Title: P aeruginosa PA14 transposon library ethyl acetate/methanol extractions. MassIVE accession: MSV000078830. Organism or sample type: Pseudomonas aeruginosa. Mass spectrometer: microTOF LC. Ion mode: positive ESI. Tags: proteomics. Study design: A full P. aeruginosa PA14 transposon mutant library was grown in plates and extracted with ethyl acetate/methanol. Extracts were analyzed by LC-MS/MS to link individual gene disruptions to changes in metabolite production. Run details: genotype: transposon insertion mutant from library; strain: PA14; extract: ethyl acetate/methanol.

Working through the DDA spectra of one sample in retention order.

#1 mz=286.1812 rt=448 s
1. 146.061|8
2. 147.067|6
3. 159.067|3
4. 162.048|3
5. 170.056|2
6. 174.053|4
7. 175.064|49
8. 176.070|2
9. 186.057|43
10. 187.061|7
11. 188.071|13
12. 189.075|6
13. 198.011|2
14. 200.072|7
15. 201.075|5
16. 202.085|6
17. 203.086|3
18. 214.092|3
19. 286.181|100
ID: Ion C18H24NO2+, likely [M+H]+ of C18H23NO2; structure open. Confidence 0.94.
Fragment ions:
- 146.061 C9H8NO+
- 174.053 C10H8NO2+
- 186.057 C11H8NO2+
- 188.071 C11H10NO2+ (loss of C7H14)
- 200.072 C12H10NO2+ (loss of C6H14)
- 202.085 C12H12NO2+ (loss of C6H12)
- 286.181 precursor
Candidates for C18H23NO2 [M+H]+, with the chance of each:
- 1-hydroxy-2-(non-1-en-1-yl)quinolin-4-one, CCCCCCCC=Cc1cc(=O)c2ccccc2n1O (0.30)
- CCCCCCCC=Cc1[nH]c2ccccc2c(=O)c1O (in silico) (0.12)
- something else (0.58)

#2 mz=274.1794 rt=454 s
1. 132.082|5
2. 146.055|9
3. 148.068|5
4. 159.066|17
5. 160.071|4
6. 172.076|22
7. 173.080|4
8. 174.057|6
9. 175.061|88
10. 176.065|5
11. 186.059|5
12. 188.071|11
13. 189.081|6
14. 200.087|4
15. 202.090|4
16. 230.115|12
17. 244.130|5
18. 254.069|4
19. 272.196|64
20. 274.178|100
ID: Ion C17H24NO2+, likely [M+H]+ of C17H23NO2; structure open. Class: Quinolines and derivatives. Confidence 0.98.
Fragment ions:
- 132.082 C9H10N+
- 172.076 C11H10NO+
- 188.071 C11H10NO2+ (loss of C6H14)
- 230.115 C14H16NO2+ (loss of C3H8)
- 274.178 precursor
Candidates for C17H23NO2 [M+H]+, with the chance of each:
- 1-hydroxy-2-octylquinolin-4-one, CCCCCCCCc1cc(=O)c2ccccc2n1O (0.11)
- 3-hydroxy-2-octyl-1H-quinolin-4-one, CCCCCCCCc1nc2ccccc2c(O)c1O (in silico) (0.11)
- 2-heptyl-1-methoxy-4(1H)-quinolinone, CCCCCCCc1cc(=O)c2ccccc2n1OC (0.07)
- CCCCCCCc1[nH]c2ccccc2c(=O)c1OC (in silico) (0.03)
- something else (0.68)

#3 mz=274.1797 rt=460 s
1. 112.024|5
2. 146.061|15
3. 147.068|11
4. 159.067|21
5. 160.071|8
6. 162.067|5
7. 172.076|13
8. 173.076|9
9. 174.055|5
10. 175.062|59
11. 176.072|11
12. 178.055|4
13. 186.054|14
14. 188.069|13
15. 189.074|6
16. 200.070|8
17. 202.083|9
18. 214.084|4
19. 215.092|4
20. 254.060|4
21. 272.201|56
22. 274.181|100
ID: Ion C17H24NO2+, likely [M+H]+ of C17H23NO2; structure open. Class: Quinolines and derivatives. Confidence 0.98.
Fragment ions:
- 146.061 C9H8NO+
- 172.076 C11H10NO+
- 174.055 C10H8NO2+
- 176.072 C10H10NO2+ (loss of C7H14)
- 188.069 C11H10NO2+ (loss of C6H14)
- 274.181 precursor
Candidates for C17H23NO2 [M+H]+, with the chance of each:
- 1-hydroxy-2-octylquinolin-4-one, CCCCCCCCc1cc(=O)c2ccccc2n1O (0.11)
- 3-hydroxy-2-octyl-1H-quinolin-4-one, CCCCCCCCc1nc2ccccc2c(O)c1O (in silico) (0.11)
- 2-heptyl-1-methoxy-4(1H)-quinolinone, CCCCCCCc1cc(=O)c2ccccc2n1OC (0.07)
- CCCCCCCc1[nH]c2ccccc2c(=O)c1OC (in silico) (0.03)
- something else (0.68)

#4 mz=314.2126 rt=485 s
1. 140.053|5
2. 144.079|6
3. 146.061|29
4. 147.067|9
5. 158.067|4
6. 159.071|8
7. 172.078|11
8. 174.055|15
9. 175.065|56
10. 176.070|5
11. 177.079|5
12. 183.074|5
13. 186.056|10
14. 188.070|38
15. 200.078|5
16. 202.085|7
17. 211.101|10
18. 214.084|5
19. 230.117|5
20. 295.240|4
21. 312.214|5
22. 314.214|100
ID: Ion C20H28NO2+, likely [M+H]+ of C20H27NO2; structure open. Class: Quinolines and derivatives. Confidence 0.93.
Fragment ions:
- 144.079 C10H10N+
- 146.061 C9H8NO+
- 174.055 C10H8NO2+
- 186.056 C11H8NO2+
- 188.070 C11H10NO2+
- 202.085 C12H12NO2+
- 214.084 C13H12NO2+
- 230.117 C14H16NO2+ (loss of C6H12)
- 314.214 precursor
Candidates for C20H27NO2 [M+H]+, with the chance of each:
- CCCCCCCCC=CCc1[nH]c2ccccc2c(=O)c1O (in silico) (0.15)
- 1-hydroxy-2-[(Z)-undec-4-enyl]quinolin-4-one, CCCCCCC=CCCCc1cc(=O)c2ccccc2n1O (0.08)
- something else (0.77)

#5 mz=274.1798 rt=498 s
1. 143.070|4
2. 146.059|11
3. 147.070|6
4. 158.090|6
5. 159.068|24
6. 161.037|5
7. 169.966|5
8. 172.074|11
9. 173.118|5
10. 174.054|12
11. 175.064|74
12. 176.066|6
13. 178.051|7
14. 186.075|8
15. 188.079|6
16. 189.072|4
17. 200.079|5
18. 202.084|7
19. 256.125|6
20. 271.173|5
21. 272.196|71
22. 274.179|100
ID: Ion C17H24NO2+, likely [M+H]+ of C17H23NO2; structure open. Class: Quinolines and derivatives. Confidence 0.95.
Fragment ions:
- 146.059 C9H8NO+
- 172.074 C11H10NO+
- 174.054 C10H8NO2+
- 274.179 precursor
Candidates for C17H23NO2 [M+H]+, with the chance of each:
- 2-n-octyl-4-hydroxyquinoline N-oxide, CCCCCCCCc1cc(O)c2ccccc2[n+]1[O-] (0.13)
- 2-heptyl-1-methoxy-4(1H)-quinolinone, CCCCCCCc1cc(=O)c2ccccc2n1OC (0.06)
- 2-hexyl-8-methoxy-1-methylquinolin-4-one, CCCCCCc1cc(=O)c2cccc(OC)c2n1C (0.03)
- something else (0.78)
